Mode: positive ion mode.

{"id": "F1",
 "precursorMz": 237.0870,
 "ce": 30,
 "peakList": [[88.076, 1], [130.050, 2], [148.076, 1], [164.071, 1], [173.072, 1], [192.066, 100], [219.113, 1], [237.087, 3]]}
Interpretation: Unknown.

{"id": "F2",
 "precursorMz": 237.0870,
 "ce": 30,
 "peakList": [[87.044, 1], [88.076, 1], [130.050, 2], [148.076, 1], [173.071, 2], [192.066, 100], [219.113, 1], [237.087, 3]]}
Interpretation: Unassigned.

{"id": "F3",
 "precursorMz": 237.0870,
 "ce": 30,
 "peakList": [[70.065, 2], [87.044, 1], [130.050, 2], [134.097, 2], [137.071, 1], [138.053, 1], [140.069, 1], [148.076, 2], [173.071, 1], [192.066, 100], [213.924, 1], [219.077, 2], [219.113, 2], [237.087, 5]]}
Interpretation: No confident match or formula.

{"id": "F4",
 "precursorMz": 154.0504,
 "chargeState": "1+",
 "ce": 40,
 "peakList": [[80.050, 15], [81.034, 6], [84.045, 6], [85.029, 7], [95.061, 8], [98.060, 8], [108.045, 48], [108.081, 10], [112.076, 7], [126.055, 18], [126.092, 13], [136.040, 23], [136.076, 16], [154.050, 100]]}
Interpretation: Likely formula C7H7NO3 ([M+H]+, ion C7H8NO3+). Confidence 0.79.
Possible structures for C7H7NO3 [M+H]+ (probability): 5-Aminosalicylic acid, Nc1ccc(O)c(C(=O)O)c1: 12% | other: 88%
Annotated peaks: 80.050 C5H6N+ (C2H2O3 lost) | 81.034 C5H5O+ (C2H3NO2 lost) | 84.045 C4H6NO+ (C3H2O2 lost) | 85.029 C4H5O2+ (C3H3NO lost) | 98.060 C5H8NO+ (C2O2 lost) | 108.045 C6H6NO+ (CH2O2 lost) | 126.055 C6H8NO2+ (CO lost) | 136.040 C7H6NO2+ (H2O lost) | 154.050 C7H8NO3+ precursor

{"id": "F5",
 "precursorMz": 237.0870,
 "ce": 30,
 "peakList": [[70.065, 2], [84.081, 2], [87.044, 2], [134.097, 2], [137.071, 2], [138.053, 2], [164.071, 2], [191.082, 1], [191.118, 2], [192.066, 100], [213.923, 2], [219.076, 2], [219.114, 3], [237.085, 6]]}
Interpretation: No annotation.

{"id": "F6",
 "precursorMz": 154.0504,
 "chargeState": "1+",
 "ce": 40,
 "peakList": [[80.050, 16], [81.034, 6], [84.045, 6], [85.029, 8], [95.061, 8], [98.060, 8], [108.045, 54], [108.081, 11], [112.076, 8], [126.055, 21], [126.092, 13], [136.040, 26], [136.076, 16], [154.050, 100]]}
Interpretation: Likely formula C7H7NO3 ([M+H]+, ion C7H8NO3+). Confidence 0.79.
Possible structures for C7H7NO3 [M+H]+ (probability): 5-Aminosalicylic acid, Nc1ccc(O)c(C(=O)O)c1: 12% | other: 88%
Annotated peaks: 80.050 C5H6N+ (C2H2O3 lost) | 81.034 C5H5O+ (C2H3NO2 lost) | 84.045 C4H6NO+ (C3H2O2 lost) | 85.029 C4H5O2+ (C3H3NO lost) | 98.060 C5H8NO+ (C2O2 lost) | 108.045 C6H6NO+ (CH2O2 lost) | 126.055 C6H8NO2+ (CO lost) | 136.040 C7H6NO2+ (H2O lost) | 154.050 C7H8NO3+ precursor

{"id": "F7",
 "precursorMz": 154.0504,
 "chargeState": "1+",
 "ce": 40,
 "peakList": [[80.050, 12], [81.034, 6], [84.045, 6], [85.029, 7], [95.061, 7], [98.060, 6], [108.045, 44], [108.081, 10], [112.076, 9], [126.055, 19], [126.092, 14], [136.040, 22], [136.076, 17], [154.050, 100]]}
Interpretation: Likely formula C7H7NO3 ([M+H]+, ion C7H8NO3+). Confidence 0.79.
Possible structures for C7H7NO3 [M+H]+ (probability): 5-Aminosalicylic acid, Nc1ccc(O)c(C(=O)O)c1: 12% | other: 88%
Annotated peaks: 80.050 C5H6N+ (C2H2O3 lost) | 81.034 C5H5O+ (C2H3NO2 lost) | 84.045 C4H6NO+ (C3H2O2 lost) | 85.029 C4H5O2+ (C3H3NO lost) | 98.060 C5H8NO+ (C2O2 lost) | 108.045 C6H6NO+ (CH2O2 lost) | 126.055 C6H8NO2+ (CO lost) | 136.040 C7H6NO2+ (H2O lost) | 154.050 C7H8NO3+ precursor

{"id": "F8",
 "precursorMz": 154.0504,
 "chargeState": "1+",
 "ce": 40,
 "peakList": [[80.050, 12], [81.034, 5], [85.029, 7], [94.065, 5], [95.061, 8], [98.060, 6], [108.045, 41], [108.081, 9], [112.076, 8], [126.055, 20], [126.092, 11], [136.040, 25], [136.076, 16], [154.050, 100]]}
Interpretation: Likely formula C7H7NO3 ([M+H]+, ion C7H8NO3+). Confidence 0.79.
Possible structures for C7H7NO3 [M+H]+ (probability): 5-Aminosalicylic acid, Nc1ccc(O)c(C(=O)O)c1: 12% | other: 88%
Annotated peaks: 80.050 C5H6N+ (C2H2O3 lost) | 81.034 C5H5O+ (C2H3NO2 lost) | 85.029 C4H5O2+ (C3H3NO lost) | 98.060 C5H8NO+ (C2O2 lost) | 108.045 C6H6NO+ (CH2O2 lost) | 126.055 C6H8NO2+ (CO lost) | 136.040 C7H6NO2+ (H2O lost) | 154.050 C7H8NO3+ precursor

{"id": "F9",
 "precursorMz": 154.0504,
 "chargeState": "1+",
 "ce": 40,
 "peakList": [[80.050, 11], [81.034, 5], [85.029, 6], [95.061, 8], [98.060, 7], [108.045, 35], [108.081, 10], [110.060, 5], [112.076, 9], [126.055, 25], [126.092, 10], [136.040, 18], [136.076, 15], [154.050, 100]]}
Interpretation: Likely formula C7H7NO3 ([M+H]+, ion C7H8NO3+). Confidence 0.79.
Possible structures for C7H7NO3 [M+H]+ (probability): 5-Aminosalicylic acid, Nc1ccc(O)c(C(=O)O)c1: 12% | other: 88%
Annotated peaks: 80.050 C5H6N+ (C2H2O3 lost) | 81.034 C5H5O+ (C2H3NO2 lost) | 85.029 C4H5O2+ (C3H3NO lost) | 98.060 C5H8NO+ (C2O2 lost) | 108.045 C6H6NO+ (CH2O2 lost) | 110.060 C6H8NO+ (CO2 lost) | 126.055 C6H8NO2+ (CO lost) | 136.040 C7H6NO2+ (H2O lost) | 154.050 C7H8NO3+ precursor

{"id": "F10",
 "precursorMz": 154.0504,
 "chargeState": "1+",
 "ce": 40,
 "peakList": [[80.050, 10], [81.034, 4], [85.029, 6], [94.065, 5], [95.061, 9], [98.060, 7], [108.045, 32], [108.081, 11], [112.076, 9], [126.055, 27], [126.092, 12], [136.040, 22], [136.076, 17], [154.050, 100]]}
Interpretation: Likely formula C7H7NO3 ([M+H]+, ion C7H8NO3+). Confidence 0.79.
Possible structures for C7H7NO3 [M+H]+ (probability): 5-Aminosalicylic acid, Nc1ccc(O)c(C(=O)O)c1: 12% | other: 88%
Annotated peaks: 80.050 C5H6N+ (C2H2O3 lost) | 81.034 C5H5O+ (C2H3NO2 lost) | 85.029 C4H5O2+ (C3H3NO lost) | 98.060 C5H8NO+ (C2O2 lost) | 108.045 C6H6NO+ (CH2O2 lost) | 126.055 C6H8NO2+ (CO lost) | 136.040 C7H6NO2+ (H2O lost) | 154.050 C7H8NO3+ precursor

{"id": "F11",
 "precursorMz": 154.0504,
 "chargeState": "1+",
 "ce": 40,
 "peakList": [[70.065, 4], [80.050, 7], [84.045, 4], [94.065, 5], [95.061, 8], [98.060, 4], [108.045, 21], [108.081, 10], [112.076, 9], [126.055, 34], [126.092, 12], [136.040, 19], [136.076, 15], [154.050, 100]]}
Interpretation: Likely formula C7H7NO3 ([M+H]+, ion C7H8NO3+). Confidence 0.79.
Possible structures for C7H7NO3 [M+H]+ (probability): 5-Aminosalicylic acid, Nc1ccc(O)c(C(=O)O)c1: 12% | other: 88%
Annotated peaks: 70.065 C4H8N+ (C3O3 lost) | 80.050 C5H6N+ (C2H2O3 lost) | 84.045 C4H6NO+ (C3H2O2 lost) | 98.060 C5H8NO+ (C2O2 lost) | 108.045 C6H6NO+ (CH2O2 lost) | 126.055 C6H8NO2+ (CO lost) | 136.040 C7H6NO2+ (H2O lost) | 154.050 C7H8NO3+ precursor

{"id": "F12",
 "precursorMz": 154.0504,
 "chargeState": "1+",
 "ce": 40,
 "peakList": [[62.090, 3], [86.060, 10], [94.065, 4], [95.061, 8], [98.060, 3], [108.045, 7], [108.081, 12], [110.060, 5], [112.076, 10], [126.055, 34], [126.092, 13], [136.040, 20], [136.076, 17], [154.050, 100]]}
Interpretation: Likely formula C7H7NO3 ([M+H]+, ion C7H8NO3+). Confidence 0.91.
Annotated peaks: 98.060 C5H8NO+ (C2O2 lost) | 108.045 C6H6NO+ (CH2O2 lost) | 110.060 C6H8NO+ (CO2 lost) | 126.055 C6H8NO2+ (CO lost) | 136.040 C7H6NO2+ (H2O lost) | 154.050 C7H8NO3+ precursor

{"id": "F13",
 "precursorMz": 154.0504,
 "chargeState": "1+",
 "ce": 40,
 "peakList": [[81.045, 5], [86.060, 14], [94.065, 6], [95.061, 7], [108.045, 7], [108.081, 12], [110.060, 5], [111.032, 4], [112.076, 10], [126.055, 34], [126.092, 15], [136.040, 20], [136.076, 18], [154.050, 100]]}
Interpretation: Likely formula C7H7NO3 ([M+H]+, ion C7H8NO3+). Confidence 0.92.
Annotated peaks: 108.045 C6H6NO+ (CH2O2 lost) | 110.060 C6H8NO+ (CO2 lost) | 111.032 C5H5NO2+• | 126.055 C6H8NO2+ (CO lost) | 136.040 C7H6NO2+ (H2O lost) | 154.050 C7H8NO3+ precursor

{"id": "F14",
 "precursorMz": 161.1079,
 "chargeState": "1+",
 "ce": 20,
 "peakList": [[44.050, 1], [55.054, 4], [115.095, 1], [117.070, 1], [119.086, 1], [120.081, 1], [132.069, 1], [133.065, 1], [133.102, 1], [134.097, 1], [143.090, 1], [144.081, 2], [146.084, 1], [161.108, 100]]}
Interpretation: Likely formula C10H12N2 ([M+H]+, ion C10H13N2+). Confidence 0.88.
Annotated peaks: 44.050 C2H6N+ (C8H7N lost) | 55.054 C4H7+ (C6H6N2 lost) | 117.070 C9H9+ (CH4N2 lost) | 119.086 C9H11+ (CH2N2 lost) | 120.081 C8H10N+ (C2H3N lost) | 132.069 C8H8N2+• | 134.097 C9H12N+ (HCN lost) | 144.081 C10H10N+ (NH3 lost) | 146.084 C9H10N2+• | 161.108 C10H13N2+ precursor

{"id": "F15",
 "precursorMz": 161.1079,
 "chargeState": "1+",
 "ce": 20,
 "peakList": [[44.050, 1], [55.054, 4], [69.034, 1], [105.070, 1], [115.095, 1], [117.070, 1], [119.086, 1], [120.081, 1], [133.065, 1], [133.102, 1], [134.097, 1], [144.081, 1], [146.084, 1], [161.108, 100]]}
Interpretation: Likely formula C10H12N2 ([M+H]+, ion C10H13N2+). Confidence 0.88.
Annotated peaks: 44.050 C2H6N+ (C8H7N lost) | 55.054 C4H7+ (C6H6N2 lost) | 105.070 C8H9+ (C2H4N2 lost) | 117.070 C9H9+ (CH4N2 lost) | 119.086 C9H11+ (CH2N2 lost) | 120.081 C8H10N+ (C2H3N lost) | 134.097 C9H12N+ (HCN lost) | 144.081 C10H10N+ (NH3 lost) | 146.084 C9H10N2+• | 161.108 C10H13N2+ precursor

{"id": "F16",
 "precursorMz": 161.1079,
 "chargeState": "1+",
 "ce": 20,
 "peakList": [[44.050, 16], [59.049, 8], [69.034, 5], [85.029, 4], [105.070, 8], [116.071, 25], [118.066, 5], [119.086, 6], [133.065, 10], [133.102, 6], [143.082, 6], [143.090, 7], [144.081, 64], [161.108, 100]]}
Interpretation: Ion formula C10H13N2+; adduct and structure open. Confidence 0.99.
Annotated peaks: 44.050 C2H6N+ (C8H7N lost) | 105.070 C8H9+ (C2H4N2 lost) | 118.066 C8H8N+ (C2H5N lost) | 119.086 C9H11+ (CH2N2 lost) | 144.081 C10H10N+ (NH3 lost) | 161.108 C10H13N2+ precursor

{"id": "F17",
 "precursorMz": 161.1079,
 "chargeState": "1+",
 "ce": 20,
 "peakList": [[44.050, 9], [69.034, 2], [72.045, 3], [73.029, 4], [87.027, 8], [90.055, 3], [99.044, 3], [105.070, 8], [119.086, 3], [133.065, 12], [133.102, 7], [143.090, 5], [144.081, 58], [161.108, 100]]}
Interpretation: Likely formula C10H12N2 ([M+H]+, ion C10H13N2+). Confidence 0.91.
Possible structures for C10H12N2 [M+H]+ (probability): Tryptamine, NCCc1c[nH]c2ccccc12: 9% | tolazoline, c1ccc(CC2=NCCN2)cc1: 3% | other: 88%
Annotated peaks: 44.050 C2H6N+ (C8H7N lost) | 105.070 C8H9+ (C2H4N2 lost) | 119.086 C9H11+ (CH2N2 lost) | 144.081 C10H10N+ (NH3 lost) | 161.108 C10H13N2+ precursor

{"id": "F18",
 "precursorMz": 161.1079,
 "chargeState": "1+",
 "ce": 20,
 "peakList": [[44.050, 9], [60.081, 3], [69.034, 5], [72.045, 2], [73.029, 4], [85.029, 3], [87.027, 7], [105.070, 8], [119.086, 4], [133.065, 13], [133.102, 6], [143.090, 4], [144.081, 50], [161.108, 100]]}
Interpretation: Likely formula C10H12N2 ([M+H]+, ion C10H13N2+). Confidence 0.92.
Possible structures for C10H12N2 [M+H]+ (probability): Tryptamine, NCCc1c[nH]c2ccccc12: 9% | tolazoline, c1ccc(CC2=NCCN2)cc1: 3% | other: 88%
Annotated peaks: 44.050 C2H6N+ (C8H7N lost) | 105.070 C8H9+ (C2H4N2 lost) | 119.086 C9H11+ (CH2N2 lost) | 144.081 C10H10N+ (NH3 lost) | 161.108 C10H13N2+ precursor

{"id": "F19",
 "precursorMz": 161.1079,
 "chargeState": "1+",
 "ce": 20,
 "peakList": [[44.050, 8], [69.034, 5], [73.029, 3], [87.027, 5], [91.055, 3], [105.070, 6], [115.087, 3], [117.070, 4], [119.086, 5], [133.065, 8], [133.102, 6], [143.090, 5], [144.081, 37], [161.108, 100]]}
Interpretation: Likely formula C10H12N2 ([M+H]+, ion C10H13N2+). Confidence 0.91.
Possible structures for C10H12N2 [M+H]+ (probability): Tryptamine, NCCc1c[nH]c2ccccc12: 9% | tolazoline, c1ccc(CC2=NCCN2)cc1: 3% | other: 88%
Annotated peaks: 44.050 C2H6N+ (C8H7N lost) | 91.055 C7H7+ (C3H6N2 lost) | 105.070 C8H9+ (C2H4N2 lost) | 117.070 C9H9+ (CH4N2 lost) | 119.086 C9H11+ (CH2N2 lost) | 144.081 C10H10N+ (NH3 lost) | 161.108 C10H13N2+ precursor

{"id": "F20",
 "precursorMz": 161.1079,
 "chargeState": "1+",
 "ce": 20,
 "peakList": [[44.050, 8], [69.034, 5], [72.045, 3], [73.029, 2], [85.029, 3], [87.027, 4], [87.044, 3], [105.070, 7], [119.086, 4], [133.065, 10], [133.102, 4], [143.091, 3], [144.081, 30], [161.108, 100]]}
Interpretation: Likely formula C10H12N2 ([M+H]+, ion C10H13N2+). Confidence 0.91.
Possible structures for C10H12N2 [M+H]+ (probability): Tryptamine, NCCc1c[nH]c2ccccc12: 9% | tolazoline, c1ccc(CC2=NCCN2)cc1: 3% | other: 88%
Annotated peaks: 44.050 C2H6N+ (C8H7N lost) | 105.070 C8H9+ (C2H4N2 lost) | 119.086 C9H11+ (CH2N2 lost) | 144.081 C10H10N+ (NH3 lost) | 161.108 C10H13N2+ precursor

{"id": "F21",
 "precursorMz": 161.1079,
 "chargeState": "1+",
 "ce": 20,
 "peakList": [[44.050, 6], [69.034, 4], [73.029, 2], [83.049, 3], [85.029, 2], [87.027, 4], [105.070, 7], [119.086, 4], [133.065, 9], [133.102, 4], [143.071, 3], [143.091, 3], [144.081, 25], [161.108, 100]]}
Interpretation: Likely formula C10H12N2 ([M+H]+, ion C10H13N2+). Confidence 0.91.
Possible structures for C10H12N2 [M+H]+ (probability): Tryptamine, NCCc1c[nH]c2ccccc12: 9% | tolazoline, c1ccc(CC2=NCCN2)cc1: 3% | other: 88%
Annotated peaks: 44.050 C2H6N+ (C8H7N lost) | 105.070 C8H9+ (C2H4N2 lost) | 119.086 C9H11+ (CH2N2 lost) | 144.081 C10H10N+ (NH3 lost) | 161.108 C10H13N2+ precursor

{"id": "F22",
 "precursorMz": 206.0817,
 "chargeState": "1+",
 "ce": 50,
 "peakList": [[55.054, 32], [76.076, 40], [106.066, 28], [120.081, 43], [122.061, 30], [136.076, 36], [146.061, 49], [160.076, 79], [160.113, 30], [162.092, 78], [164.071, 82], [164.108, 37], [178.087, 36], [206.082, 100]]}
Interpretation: Ion formula C11H12NO3+; adduct and structure open. Confidence 1.00.
Annotated peaks: 55.054 C4H7+ (C7H5NO3 lost) | 106.066 C7H8N+ (C4H4O3 lost) | 120.081 C8H10N+ (C3H2O3 lost) | 122.061 C7H8NO+ (C4H4O2 lost) | 136.076 C8H10NO+ (C3H2O2 lost) | 146.061 C9H8NO+ (C2H4O2 lost) | 160.076 C10H10NO+ (CH2O2 lost) | 162.092 C10H12NO+ (CO2 lost) | 164.071 C9H10NO2+ (C2H2O lost) | 178.087 C10H12NO2+ (CO lost) | 206.082 C11H12NO3+ precursor

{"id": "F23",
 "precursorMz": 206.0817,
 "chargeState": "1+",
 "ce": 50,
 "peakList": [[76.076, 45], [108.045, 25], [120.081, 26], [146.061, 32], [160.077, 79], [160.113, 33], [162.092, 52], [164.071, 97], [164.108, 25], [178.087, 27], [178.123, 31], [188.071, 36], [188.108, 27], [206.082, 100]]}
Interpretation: Tentative composition C11H12NO3+. Confidence 0.76.
Annotated peaks: 108.045 C6H6NO+ (C5H6O2 lost) | 120.081 C8H10N+ (C3H2O3 lost) | 146.061 C9H8NO+ (C2H4O2 lost) | 160.077 C10H10NO+ (CH2O2 lost) | 162.092 C10H12NO+ (CO2 lost) | 164.071 C9H10NO2+ (C2H2O lost) | 178.087 C10H12NO2+ (CO lost) | 188.071 C11H10NO2+ (H2O lost) | 206.082 C11H12NO3+ precursor

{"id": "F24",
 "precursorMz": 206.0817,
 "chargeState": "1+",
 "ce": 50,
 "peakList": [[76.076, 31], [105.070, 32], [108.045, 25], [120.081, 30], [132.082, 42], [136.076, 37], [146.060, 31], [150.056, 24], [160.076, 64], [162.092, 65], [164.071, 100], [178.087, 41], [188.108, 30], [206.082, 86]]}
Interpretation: Ion formula C11H12NO3+; adduct and structure open. Confidence 1.00.
Annotated peaks: 105.070 C8H9+ (C3H3NO3 lost) | 108.045 C6H6NO+ (C5H6O2 lost) | 120.081 C8H10N+ (C3H2O3 lost) | 132.082 C9H10N+ (C2H2O3 lost) | 136.076 C8H10NO+ (C3H2O2 lost) | 146.060 C9H8NO+ (C2H4O2 lost) | 150.056 C8H8NO2+ (C3H4O lost) | 160.076 C10H10NO+ (CH2O2 lost) | 162.092 C10H12NO+ (CO2 lost) | 164.071 C9H10NO2+ (C2H2O lost) | 178.087 C10H12NO2+ (CO lost) | 206.082 C11H12NO3+ precursor

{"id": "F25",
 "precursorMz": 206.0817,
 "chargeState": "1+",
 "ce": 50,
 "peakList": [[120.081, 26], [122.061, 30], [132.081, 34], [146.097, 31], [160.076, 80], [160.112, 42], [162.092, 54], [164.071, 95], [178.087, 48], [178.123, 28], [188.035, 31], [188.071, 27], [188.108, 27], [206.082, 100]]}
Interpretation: Ion formula C11H12NO3+; adduct and structure open. Confidence 1.00.
Annotated peaks: 120.081 C8H10N+ (C3H2O3 lost) | 122.061 C7H8NO+ (C4H4O2 lost) | 132.081 C9H10N+ (C2H2O3 lost) | 160.076 C10H10NO+ (CH2O2 lost) | 162.092 C10H12NO+ (CO2 lost) | 164.071 C9H10NO2+ (C2H2O lost) | 178.087 C10H12NO2+ (CO lost) | 188.071 C11H10NO2+ (H2O lost) | 206.082 C11H12NO3+ precursor

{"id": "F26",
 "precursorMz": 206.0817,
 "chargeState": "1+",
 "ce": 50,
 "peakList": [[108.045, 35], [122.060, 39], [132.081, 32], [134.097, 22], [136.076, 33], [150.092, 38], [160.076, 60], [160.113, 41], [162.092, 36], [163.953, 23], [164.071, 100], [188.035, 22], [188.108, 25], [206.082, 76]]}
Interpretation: Ion formula C11H12NO3+; adduct and structure open. Confidence 0.92.
Annotated peaks: 108.045 C6H6NO+ (C5H6O2 lost) | 122.060 C7H8NO+ (C4H4O2 lost) | 132.081 C9H10N+ (C2H2O3 lost) | 134.097 C9H12N+ (C2O3 lost) | 136.076 C8H10NO+ (C3H2O2 lost) | 150.092 C9H12NO+ (C2O2 lost) | 160.076 C10H10NO+ (CH2O2 lost) | 162.092 C10H12NO+ (CO2 lost) | 164.071 C9H10NO2+ (C2H2O lost) | 206.082 C11H12NO3+ precursor

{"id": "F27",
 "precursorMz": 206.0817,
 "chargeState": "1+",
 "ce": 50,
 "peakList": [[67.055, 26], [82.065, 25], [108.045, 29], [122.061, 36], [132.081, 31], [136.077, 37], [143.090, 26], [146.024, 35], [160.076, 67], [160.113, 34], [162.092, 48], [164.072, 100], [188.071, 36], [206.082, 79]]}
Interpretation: Ion formula C11H12NO3+; adduct and structure open. Confidence 0.98.
Possible structures for C11H11NO3 [M+H]+ (probability): 4-[[(E)-but-2-enoyl]amino]benzoic acid, CC=CC(=O)Nc1ccc(C(=O)O)cc1: 19% | 4-(cyclopropanecarbonylamino)benzoic acid, O=C(O)c1ccc(NC(=O)C2CC2)cc1: 3% | other: 78%
Annotated peaks: 67.055 C5H7+ (C6H5NO3 lost) | 82.065 C5H8N+ (C6H4O3 lost) | 108.045 C6H6NO+ (C5H6O2 lost) | 122.061 C7H8NO+ (C4H4O2 lost) | 132.081 C9H10N+ (C2H2O3 lost) | 136.077 C8H10NO+ (C3H2O2 lost) | 160.076 C10H10NO+ (CH2O2 lost) | 162.092 C10H12NO+ (CO2 lost) | 164.072 C9H10NO2+ (C2H2O lost) | 188.071 C11H10NO2+ (H2O lost) | 206.082 C11H12NO3+ precursor

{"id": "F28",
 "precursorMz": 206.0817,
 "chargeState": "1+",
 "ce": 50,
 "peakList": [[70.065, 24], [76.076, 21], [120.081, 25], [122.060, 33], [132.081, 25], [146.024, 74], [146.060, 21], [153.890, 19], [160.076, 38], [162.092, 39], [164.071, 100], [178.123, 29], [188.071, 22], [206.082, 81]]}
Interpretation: Ion formula C11H12NO3+; adduct and structure open. Confidence 0.99.
Annotated peaks: 70.065 C4H8N+ (C7H4O3 lost) | 120.081 C8H10N+ (C3H2O3 lost) | 122.060 C7H8NO+ (C4H4O2 lost) | 132.081 C9H10N+ (C2H2O3 lost) | 146.060 C9H8NO+ (C2H4O2 lost) | 160.076 C10H10NO+ (CH2O2 lost) | 162.092 C10H12NO+ (CO2 lost) | 164.071 C9H10NO2+ (C2H2O lost) | 188.071 C11H10NO2+ (H2O lost) | 206.082 C11H12NO3+ precursor

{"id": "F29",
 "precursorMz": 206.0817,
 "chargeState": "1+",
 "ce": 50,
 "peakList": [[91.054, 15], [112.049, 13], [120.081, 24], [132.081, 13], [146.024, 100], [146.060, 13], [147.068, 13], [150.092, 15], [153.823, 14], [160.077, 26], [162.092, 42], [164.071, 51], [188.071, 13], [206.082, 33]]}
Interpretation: Ion formula C11H12NO3+; adduct and structure open. Confidence 0.99.
Annotated peaks: 91.054 C7H7+ (C4H5NO3 lost) | 120.081 C8H10N+ (C3H2O3 lost) | 132.081 C9H10N+ (C2H2O3 lost) | 146.060 C9H8NO+ (C2H4O2 lost) | 147.068 C9H9NO+• | 150.092 C9H12NO+ (C2O2 lost) | 160.077 C10H10NO+ (CH2O2 lost) | 162.092 C10H12NO+ (CO2 lost) | 164.071 C9H10NO2+ (C2H2O lost) | 188.071 C11H10NO2+ (H2O lost) | 206.082 C11H12NO3+ precursor

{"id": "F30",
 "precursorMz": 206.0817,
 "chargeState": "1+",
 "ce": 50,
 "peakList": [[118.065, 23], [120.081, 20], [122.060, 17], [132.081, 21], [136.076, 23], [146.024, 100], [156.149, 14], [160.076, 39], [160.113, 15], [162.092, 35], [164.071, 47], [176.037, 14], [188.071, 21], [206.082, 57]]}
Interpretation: Ion formula C11H12NO3+; adduct and structure open. Confidence 0.99.
Annotated peaks: 118.065 C8H8N+ (C3H4O3 lost) | 120.081 C8H10N+ (C3H2O3 lost) | 122.060 C7H8NO+ (C4H4O2 lost) | 132.081 C9H10N+ (C2H2O3 lost) | 136.076 C8H10NO+ (C3H2O2 lost) | 160.076 C10H10NO+ (CH2O2 lost) | 162.092 C10H12NO+ (CO2 lost) | 164.071 C9H10NO2+ (C2H2O lost) | 188.071 C11H10NO2+ (H2O lost) | 206.082 C11H12NO3+ precursor

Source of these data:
Mass spectrometer: Thermo Orbitrap Exploris 480
Study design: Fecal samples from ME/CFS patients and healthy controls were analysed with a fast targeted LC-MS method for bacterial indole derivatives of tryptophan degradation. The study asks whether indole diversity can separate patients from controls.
Material: feces
Extract: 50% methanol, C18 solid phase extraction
Clinical group: ME/CFS patient
This injection: condition: MECFS; chromatography: Reversed phase; CORTECS UPLC T3 (50 x 2.1mm, 1.6um)
Data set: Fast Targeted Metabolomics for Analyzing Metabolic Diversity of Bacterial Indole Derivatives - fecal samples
